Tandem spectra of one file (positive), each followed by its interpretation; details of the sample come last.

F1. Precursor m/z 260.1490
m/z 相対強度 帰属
71.0494 87 C4H7O+
85.0285 79 C4H5O2+
99.0440 267 C5H7O2+
101.0597 130 C5H9O2+
107.0856 125 C8H11+
119.0856 194 C9H11+
123.0806 223 C8H11O+
125.0963 234 C8H13O+
127.0755 75 C7H11O2+
129.0548 87 C6H9O3+
137.0964 87 C9H13O+
143.1068 328 C8H15O2+
147.0805 158 C10H11O+
149.0961 320 C10H13O+
161.0959 166 C11H13O+ loss of CH9NO4
165.0910 265 C10H13O2+ loss of C2H9NO3
167.1066 126 C10H15O2+ loss of C2H7NO3
179.1068 346 C11H15O2+ loss of CH7NO3
183.1018 860 C10H15O3+ loss of C2H7NO2
184.1052 130
189.0912 127 C12H13O2+ loss of H9NO3
189.1276 108
207.1017 999 C12H15O3+ loss of 2 H2O + NH3
207.1380 360
208.1050 155
225.1120 275 C12H17O4+ loss of H2O + NH3
225.1484 186
243.1225 603 C12H19O5+ loss of NH3
What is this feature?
Ion formula C12H22NO5+; adduct and structure open. Retention 2.7 min.

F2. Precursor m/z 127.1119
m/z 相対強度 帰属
67.0545 266 C5H7+ loss of C3H8O
69.0702 394 C5H9+ loss of C3H6O
71.0494 85 C4H7O+ loss of C4H8
81.0700 79 C6H9+ loss of C2H6O
83.0492 40 C5H7O+ loss of C3H8
100.0243 43
109.1013 999 C8H13+ loss of H2O
110.1046 99
Which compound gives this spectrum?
Ion formula C8H15O+; adduct and structure open. Retention 2.8 min.

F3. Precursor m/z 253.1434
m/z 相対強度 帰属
81.0701 378 C6H9+
85.0649 469 C5H9O+
93.0699 383 C7H9+
95.0492 753 C6H7O+
95.0855 453 C7H11+
97.0648 435 C6H9O+
99.0441 559 C5H7O2+
107.0855 624 C8H11+
109.0649 999 C7H9O+
111.0806 398 C7H11O+
121.0649 351 C8H9O+
123.0442 547 C7H7O2+
123.0806 428 C8H11O+
125.0599 594 C7H9O2+
125.0962 343 C8H13O+
127.0754 364 C7H11O2+
133.1015 404 C10H13+
135.0807 433 C9H11O+
147.1170 360 C11H15+
151.0755 383 C9H11O2+
167.1066 342 C10H15O2+ loss of C4H6O2
175.1119 570 C12H15O+ loss of C2H6O3
189.1277 386 C13H17O+ loss of CH2O2 + H2O
193.1226 343 C12H17O2+ loss of C2H4O2
209.1175 802 C12H17O3+ loss of C2H4O
217.1225 467 C14H17O2+ loss of 2 H2O
235.1328 709 C14H19O3+ loss of H2O
253.1426 402 C14H21O4+ (precursor)
Best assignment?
Ion formula probably C14H21O4+. Retention 2.9 min.

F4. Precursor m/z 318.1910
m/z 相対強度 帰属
71.0494 53 C4H7O+
74.0966 62
85.0649 113 C5H9O+
93.0699 116 C7H9+
99.0440 437 C5H7O2+
101.0597 120 C5H9O2+
107.0856 56 C8H11+
109.0649 114 C7H9O+
111.0805 65 C7H11O+
121.1013 205 C9H13+
123.0806 79 C8H11O+
137.0963 77 C9H13O+
141.0914 53 C8H13O2+
153.0911 62 C9H13O2+
165.0910 67 C10H13O2+
181.0860 89
183.1018 190 C10H15O3+
201.1276 54 C14H17O+
205.1225 88 C13H17O2+
219.1378 126 C14H19O2+ loss of CH9NO4
225.1116 58 C12H17O4+ loss of C3H11NO2
229.1224 53 C15H17O2+ loss of H11NO4
237.1484 113 C14H21O3+ loss of CH7NO3
247.1327 194 C15H19O3+ loss of H9NO3
255.1590 72 C14H23O4+ loss of CH5NO2
265.1433 999 C15H21O4+ loss of 2 H2O + NH3
266.1466 165
283.1540 162 C15H23O5+ loss of H2O + NH3
What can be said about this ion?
Ion C15H28NO6+, likely [M+NH4]+ of C15H24O6; structure open. Retention 2.7 min.

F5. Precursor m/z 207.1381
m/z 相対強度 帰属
73.0650 44 C4H9O+
83.0492 63 C5H7O+
99.0441 82 C5H7O2+
99.0805 43 C6H11O+
107.0856 66 C8H11+
109.0649 50 C7H9O+ loss of C6H10O
121.1014 55 C9H13+ loss of C4H6O2
123.0806 104 C8H11O+ loss of C5H8O
131.0858 88 C10H11+ loss of C3H8O2
133.1014 66 C10H13+ loss of C3H6O2
147.1170 67 C11H15+ loss of C2H4O2
149.0962 999 C10H13O+ loss of C3H6O
150.0995 113
151.1118 76 C10H15O+ loss of C3H4O
165.1273 43 C11H17O+ loss of C2H2O
189.1277 49 C13H17O+ loss of H2O
207.1381 113 C13H19O2+ (precursor)
Identity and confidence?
Ion formula C13H19O2+; adduct and structure open. Possibly formed in the source. Retention 2.7 min.

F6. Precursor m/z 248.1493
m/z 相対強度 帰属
59.0496 505 C3H7O+
81.0701 308 C6H9+
91.8892 238
93.0698 228 C7H9+
95.0490 306 C6H7O+
95.0855 266 C7H11+
99.0441 325 C5H7O2+
107.0856 399 C8H11+
109.0650 343 C7H9O+
109.1013 999 C8H13+
121.0651 244 C8H9O+
124.0870 237
131.0859 422 C10H11+
135.0807 264 C9H11O+
145.1016 250
149.0962 280 C10H13O+ loss of CH9NO4
153.0910 257 C9H13O2+ loss of C2H9NO3
159.0804 342 C11H11O+ loss of H11NO4
161.0962 255
163.1119 236
167.1066 382 C10H15O2+ loss of CH7NO3
177.0914 350 C11H13O2+ loss of H9NO3
187.0757 259
195.1018 348 C11H15O3+ loss of 2 H2O + NH3
213.1126 294 C11H17O4+ loss of H2O + NH3
231.1018 261
231.1379 271
248.1501 275 C11H22NO5+ (precursor)
What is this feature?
Ion C11H22NO5+, likely [M+NH4]+ of C11H18O5; structure open. Retention 2.9 min.

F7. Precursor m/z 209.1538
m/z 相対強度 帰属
57.0340 358 C3H5O+
71.0494 396 C4H7O+
81.0700 242 C6H9+
85.0648 222 C5H9O+
93.0699 450 C7H9+
95.0855 267 C7H11+
99.0441 651 C5H7O2+
105.0700 268 C8H9+
106.0414 323 C7H6O+•
107.0856 432 C8H11+
109.0649 270 C7H9O+
109.1013 424 C8H13+
119.0858 233 C9H11+ loss of C4H10O2
121.0650 440 C8H9O+ loss of C5H12O
121.1013 310 C9H13+ loss of C4H8O2
123.0806 999 C8H11O+ loss of C5H10O
125.0599 317 C7H9O2+ loss of C6H12
131.0857 216 C10H11+ loss of C3H10O2
133.1014 607 C10H13+ loss of C3H8O2
135.0806 251 C9H11O+ loss of C4H10O
149.0599 624
149.0962 224 C10H13O+ loss of C3H8O
149.1326 238 C11H17+ loss of C2H4O2
151.1119 879 C10H15O+ loss of C3H6O
153.0910 362 C9H13O2+ loss of C4H8
173.1328 193 C13H17+ loss of 2 H2O
191.1432 186 C13H19O+ loss of H2O
209.1538 267 C13H21O2+ (precursor)
Which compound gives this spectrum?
Ion formula C13H21O2+; adduct and structure open. Retention 2.9 min.

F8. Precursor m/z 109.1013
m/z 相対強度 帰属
55.0547 75 C4H7+ loss of C4H6
67.0545 999 C5H7+ loss of C3H6
68.0579 48
79.0544 58 C6H7+ loss of C2H6
81.0700 305 C6H9+ loss of C2H4
87.0041 506
96.0093 66
100.0244 55
105.0033 78
109.1013 891 C8H13+ (precursor)
Which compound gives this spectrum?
Ion formula C8H13+; adduct and structure open. Retention 2.8 min.

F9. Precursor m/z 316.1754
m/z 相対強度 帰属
71.0494 96 C4H7O+
74.0967 213
95.0491 66 C6H7O+
99.0441 999 C5H7O2+
100.0474 65
101.0599 53 C5H9O2+
107.0856 55 C8H11+
109.0649 77 C7H9O+
111.0805 51 C7H11O+
123.0805 47 C8H11O+
125.0962 88 C8H13O+
127.0755 47 C7H11O2+
135.0808 54 C9H11O+
153.0912 49 C9H13O2+
165.0910 139 C10H13O2+
175.1121 45 C12H15O+
183.1018 52 C10H15O3+
203.1071 49 C13H15O2+
209.1174 60 C12H17O3+
221.1171 111 C13H17O3+ loss of C2H9NO3
235.1327 65 C14H19O3+ loss of CH7NO3
245.1171 71 C15H17O3+ loss of H9NO3
253.1435 100 C14H21O4+ loss of CH5NO2
261.0418 246
263.1278 216 C15H19O4+ loss of 2 H2O + NH3
263.1641 61
281.1383 361 C15H21O5+ loss of H2O + NH3
281.1747 63
What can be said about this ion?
Ion formula C15H26NO6+; adduct and structure open. Retention 2.9 min.

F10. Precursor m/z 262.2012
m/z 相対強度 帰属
71.0494 87 C4H7O+
85.0648 266 C5H9O+
99.0441 251 C5H7O2+
99.0804 60 C6H11O+
107.0856 51 C8H11+
109.1013 168 C8H13+
121.1012 54 C9H13+
123.0806 223 C8H11O+
125.0963 276 C8H13O+
127.1119 110 C8H15O+
133.1014 141 C10H13+
135.0806 44 C9H11O+
149.1326 54 C11H17+
151.1118 273 C10H15O+
153.0910 124
173.1326 123 C13H17+ loss of H11NO4
191.1433 215 C13H19O+ loss of H9NO3
209.1537 999 C13H21O2+ loss of 2 H2O + NH3
210.1571 150
227.1640 560 C13H23O3+ loss of H2O + NH3
228.1675 78
What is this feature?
Ion C13H28NO4+, likely [M+NH4]+ of C13H24O4; structure open. Retention 2.9 min.

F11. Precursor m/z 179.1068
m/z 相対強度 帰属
69.0338 67 C4H5O+
71.0494 51 C4H7O+
79.0544 53 C6H7+
81.0700 132 C6H9+ loss of C5H6O2
91.0542 77 C7H7+ loss of C4H8O2
93.0699 163 C7H9+ loss of C4H6O2
95.0491 60 C6H7O+ loss of C5H8O
95.0855 48 C7H11+ loss of C4H4O2
97.0284 999 C5H5O2+ loss of C6H10
98.0318 63
105.0700 237 C8H9+ loss of C3H6O2
107.0493 45 C7H7O+ loss of C4H8O
107.0856 134 C8H11+ loss of C3H4O2
109.0649 61 C7H9O+ loss of C4H6O
109.1012 44 C8H13+ loss of C3H2O2
111.9685 82
119.0857 105 C9H11+ loss of C2H4O2
121.0650 83 C8H9O+ loss of C3H6O
121.1013 80 C9H13+ loss of C2H2O2
133.1014 432 C10H13+ loss of CH2O2
135.0804 47 C9H11O+ loss of C2H4O
135.1172 45 C10H15+ loss of CO2
137.0963 58 C9H13O+ loss of C2H2O
143.0859 50 C11H11+ loss of 2 H2O
151.1117 49 C10H15O+ loss of CO
161.0961 178 C11H13O+ loss of H2O
179.1067 87 C11H15O2+ (precursor)
What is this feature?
Ion formula C11H15O2+; adduct and structure open. Retention 2.8 min.

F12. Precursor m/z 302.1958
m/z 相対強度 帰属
71.0493 113 C4H7O+
74.0966 116
83.0492 277 C5H7O+
93.0699 111 C7H9+
97.0648 122 C6H9O+
99.0440 779 C5H7O2+
99.0804 112 C6H11O+
107.0855 131 C8H11+
109.0649 127 C7H9O+
123.0806 118 C8H11O+
125.0963 123 C8H13O+
127.0755 999 C7H11O2+
127.1118 100 C8H15O+
137.0600 177 C8H9O2+
141.0912 122 C8H13O2+
149.0961 101 C10H13O+
153.0911 105 C9H13O2+
163.1116 167 C11H15O+
167.1066 230 C10H15O2+
181.1224 199 C11H17O2+
189.1276 110 C13H17O+
191.1067 123 C12H15O2+
209.1172 185 C12H17O3+ loss of C3H11NO2
231.1378 252 C15H19O2+ loss of H9NO3
249.1484 404 C15H21O3+ loss of 2 H2O + NH3
249.1845 183
267.1588 491 C15H23O4+ loss of H2O + NH3
267.1954 185
Identity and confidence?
Ion C15H28NO5+, likely [M+NH4]+ of C15H24O5; structure open. Retention 2.8 min.

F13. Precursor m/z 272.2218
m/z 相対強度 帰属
74.0967 356
85.0649 235 C5H9O+
99.0441 443 C5H7O2+
107.0855 183 C8H11+
109.0649 346 C7H9O+
109.1012 809 C8H13+
123.0806 370 C8H11O+
125.0961 280 C8H13O+
127.0755 169 C7H11O2+
127.1119 713 C8H15O+
133.1015 208 C10H13+
151.0755 199
151.1120 439
153.0911 281
161.0960 181
169.0859 265
179.1068 370
191.1067 172
191.1433 247 C13H19O+ loss of C2H11NO2
195.1019 262
209.1538 895 C13H21O2+ loss of C2H9NO
210.1572 196
219.1015 200
221.1173 298
227.1640 999 C13H23O3+ loss of C2H7N
237.1122 503
239.1277 423
255.1224 305
Which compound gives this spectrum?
Ion formula C15H30NO3+; adduct and structure open. Retention 2.9 min.

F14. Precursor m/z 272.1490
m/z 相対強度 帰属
95.0491 214 C6H7O+
97.0648 534 C6H9O+
99.0441 417 C5H7O2+
107.0856 155 C8H11+
109.0649 165 C7H9O+
111.0806 137 C7H11O+
121.0650 118 C8H9O+
123.0805 151 C8H11O+
125.0963 137 C8H13O+
127.0755 248 C7H11O2+
141.0549 249 C7H9O3+
147.0807 121 C10H11O+
149.0961 267 C10H13O+
153.0910 124 C9H13O2+
159.0804 999 C11H11O+
167.1069 109 C10H15O2+
173.0962 608 C12H13O+ loss of CH9NO4
177.0911 161 C11H13O2+ loss of C2H9NO3
181.0860 364 C10H13O3+ loss of C3H9NO2
191.1069 208 C12H15O2+ loss of CH7NO3
201.0916 129 C13H13O2+ loss of H9NO3
205.0816 163
209.1175 152 C12H17O3+ loss of CH5NO2
219.1015 681 C13H15O3+ loss of 2 H2O + NH3
221.1170 171
237.1120 515 C13H17O4+ loss of H2O + NH3
239.1277 433
255.1226 493 C13H19O5+ loss of NH3
Which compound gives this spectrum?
Ion C13H22NO5+, likely [M+NH4]+ of C13H18O5; structure open. Retention 2.7 min.

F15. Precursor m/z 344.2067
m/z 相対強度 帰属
74.0966 651
93.0698 269 C7H9+
95.0491 372 C6H7O+
97.0647 232 C6H9O+
99.0440 686 C5H7O2+
107.0856 275 C8H11+
109.0649 609 C7H9O+
123.0805 440 C8H11O+
125.0600 467 C7H9O2+
125.0963 225 C8H13O+
127.0756 291 C7H11O2+
133.0651 278 C9H9O+
135.0807 281 C9H11O+
137.0600 999 C8H9O2+
137.0965 222 C9H13O+
141.0912 245 C8H13O2+
151.0754 474 C9H11O2+
153.0912 290 C9H13O2+
163.0752 647 C10H11O2+
165.0911 266 C10H13O2+
181.1220 225 C11H17O2+
183.1016 225 C10H15O3+
205.1232 220
209.1175 658 C12H17O3+
291.1589 341 C17H23O4+ loss of 2 H2O + NH3
293.1745 447
309.1696 335 C17H25O5+ loss of H2O + NH3
311.1851 386
Best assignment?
Ion formula C17H30NO6+; adduct and structure open. Retention 2.9 min.

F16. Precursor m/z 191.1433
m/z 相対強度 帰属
69.0701 172 C5H9+
83.0855 85 C6H11+
91.0541 90 C7H7+
93.0699 162 C7H9+ loss of C6H10O
95.0491 120 C6H7O+ loss of C7H12
95.0855 126 C7H11+ loss of C6H8O
97.0648 89 C6H9O+ loss of C7H10
105.0700 267 C8H9+ loss of C5H10O
107.0856 233 C8H11+ loss of C5H8O
109.0648 98 C7H9O+ loss of C6H10
109.1013 286 C8H13+ loss of C5H6O
119.0856 247 C9H11+ loss of C4H8O
121.1014 255 C9H13+ loss of C4H6O
128.0194 272
131.0857 315 C10H11+ loss of C3H8O
133.0650 90 C9H9O+ loss of C4H10
133.1014 856 C10H13+ loss of C3H6O
134.1048 86
135.0806 560 C9H11O+ loss of C4H8
135.1170 103 C10H15+ loss of C3H4O
145.1013 191 C11H13+ loss of C2H6O
147.0805 103 C10H11O+ loss of C3H8
147.1168 137 C11H15+ loss of C2H4O
149.0962 140 C10H13O+ loss of C3H6
149.1325 213 C11H17+ loss of C2H2O
158.1089 103 C12H14+•
173.1326 652 C13H17+ loss of H2O
191.1433 999 C13H19O+ (precursor)
Annotation?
Ion formula C13H19O+; adduct and structure open. Retention 2.8 min.

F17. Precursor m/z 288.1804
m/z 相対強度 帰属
59.0496 421 C3H7O+
71.0494 259 C4H7O+
81.0700 210 C6H9+
95.0855 312 C7H11+
99.0440 649 C5H7O2+
101.0598 304 C5H9O2+
107.0855 245 C8H11+
109.0649 254 C7H9O+
111.0804 210 C7H11O+
123.0806 426 C8H11O+
125.0963 303 C8H13O+
135.0807 192 C9H11O+
141.0912 461 C8H13O2+
142.0946 265
143.1068 302 C8H15O2+
149.0962 549 C10H13O+
151.1119 251 C10H15O+
153.0911 202 C9H13O2+
189.1273 216 C13H17O+ loss of CH9NO4
191.1430 189 C13H19O+ loss of CH7NO4
195.1018 256 C11H15O3+ loss of C3H11NO2
207.1381 678 C13H19O2+ loss of CH7NO3
209.1538 999 C13H21O2+ loss of CH5NO3
217.1225 276 C14H17O2+ loss of H9NO3
225.1484 472 C13H21O3+ loss of CH5NO2
227.1641 623 C13H23O3+ loss of CH3NO2
235.1326 400 C14H19O3+ loss of 2 H2O + NH3
253.1433 547 C14H21O4+ loss of H2O + NH3
What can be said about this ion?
Ion formula C14H26NO5+; adduct and structure open. Retention 2.8 min.

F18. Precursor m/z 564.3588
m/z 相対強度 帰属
87.0441 103 C4H7O2+
89.0597 999 C4H9O2+ from *CCOCCO
133.0862 510 C6H13O3+ from *CCOCCOCCO
177.1124 110 C8H17O4+ from *CCOCCOCCOCCO
What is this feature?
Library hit: dodecaethylene glycol; C24H50O13; [M+NH4]+; OCCOCCOCCOCCOCCOCCOCCOCCOCCOCCOCCOCCO. Retention 2.7 min.

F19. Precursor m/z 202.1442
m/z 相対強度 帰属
81.0700 45 C6H9+
95.0855 51 C7H11+
99.0805 51 C6H11O+
107.0856 345 C8H11+ loss of C2H9NO3
109.0649 125 C7H9O+ loss of C3H11NO2
119.0857 49 C9H11+ loss of CH9NO3
121.1013 141 C9H13+ loss of CH7NO3
127.0756 203 C7H11O2+ loss of C3H9NO
137.0962 43 C9H13O+ loss of CH7NO2
139.1121 59 C9H15O+ loss of CH5NO2
143.1069 143 C8H15O2+ loss of C2H5NO
149.0963 391 C10H13O+ loss of 2 H2O + NH3
167.1067 999 C10H15O2+ loss of H2O + NH3
168.1100 143
169.1223 42
185.1175 107 C10H17O3+ loss of NH3
What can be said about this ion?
Ion C10H20NO3+, likely [M+NH4]+ of C10H16O3; structure open. Retention 2.7 min.

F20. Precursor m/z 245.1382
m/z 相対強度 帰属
55.0547 221 C4H7+
57.0339 156 C3H5O+
67.0545 138 C5H7+
69.0338 75 C4H5O+
79.0543 103 C6H7+
81.0700 118 C6H9+
83.0856 242 C6H11+
93.0698 90 C7H9+
95.0855 126 C7H11+
97.1012 846 C7H13+
98.1045 74
99.0440 83 C5H7O2+
107.0855 255 C8H11+
109.1012 109 C8H13+
123.0805 82 C8H11O+
125.0598 119 C7H9O2+
125.0962 999 C8H13O+
126.0996 93
135.0806 97 C9H11O+
143.1068 92 C8H15O2+
153.0911 87 C9H13O2+ loss of C3H8O3
165.1274 98 C11H17O+ loss of CH4O4
171.1015 343 C9H15O3+ loss of C3H6O2
189.1123 638 C9H17O4+ loss of C3H4O
193.1226 347
211.1329 487
227.1276 299 C12H19O4+ loss of H2O
245.1382 584 C12H21O5+ (precursor)
Best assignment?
Ion formula C12H21O5+; adduct and structure open. Retention 2.8 min.

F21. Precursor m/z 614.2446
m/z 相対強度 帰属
71.0494 52 C4H7O+
85.0285 65 C4H5O2+
91.8904 55
107.0492 84 C7H7O+
167.0703 999 C9H11O3+
168.0737 108
175.0757 76 C11H11O2+
181.0497 804 C9H9O4+
181.0863 53 C10H13O3+
187.0758 80 C12H11O2+
189.0549 42 C11H9O3+
201.0549 51 C12H9O3+
217.1225 126 C14H17O2+
219.1018 48 C13H15O3+
221.0808 94 C12H13O4+
233.0807 408 C13H13O4+
234.0844 48
235.0965 114 C13H15O4+
235.1328 93 C14H19O3+
249.1123 97 C14H17O4+
251.0914 125 C13H15O5+
253.1429 196 C14H21O4+
263.0915 111 C14H15O5+
271.1539 44 C14H23O5+
347.1494 62 C19H23O6+
417.1544 145 C22H25O8+
418.1574 78
421.1859 88 C22H29O8+
Identity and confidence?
Ion C28H40NO14+, likely [M+NH4]+ of C28H36O14; structure open. Likely class: Lignan glycosides. Retention 2.8 min.

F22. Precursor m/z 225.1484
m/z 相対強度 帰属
71.0494 307 C4H7O+
81.0700 182 C6H9+
93.0699 223 C7H9+
95.0854 240 C7H11+
97.0648 207 C6H9O+
99.0440 999 C5H7O2+
99.0804 320 C6H11O+
105.0699 203 C8H9+
107.0855 335 C8H11+
109.0649 285 C7H9O+
109.1013 214 C8H13+
111.0805 207 C7H11O+
119.0857 344 C9H11+
121.1013 390 C9H13+
123.0805 782 C8H11O+
125.0963 438 C8H13O+
127.0755 221 C7H11O2+ loss of C6H10O
131.0857 178 C10H11+ loss of C3H10O3
133.1014 295 C10H13+ loss of C3H8O3
147.1169 202 C11H15+ loss of C2H6O3
149.0962 859 C10H13O+ loss of C3H8O2
151.1118 586 C10H15O+ loss of C3H6O2
155.0703 302 C8H11O3+ loss of C5H10
167.1067 206 C10H15O2+ loss of C3H6O
181.0496 316
191.1433 271
207.1381 391 C13H19O2+ loss of H2O
209.1537 440
Annotation?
Ion formula C13H21O3+; adduct and structure open. May be an in-source fragment of F17. Retention 2.8 min.

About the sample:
Sample origin: Homo sapiens
Mass spectrometer: Q Exactive
Preparation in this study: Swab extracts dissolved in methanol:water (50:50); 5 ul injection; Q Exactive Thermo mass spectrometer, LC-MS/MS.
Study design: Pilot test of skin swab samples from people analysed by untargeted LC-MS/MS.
Extract: methanol:water (50:50)
Method: Q Exactive, LC-MS/MS
Material: skin swab
Data set: CMI Loreal pilot swab samples test
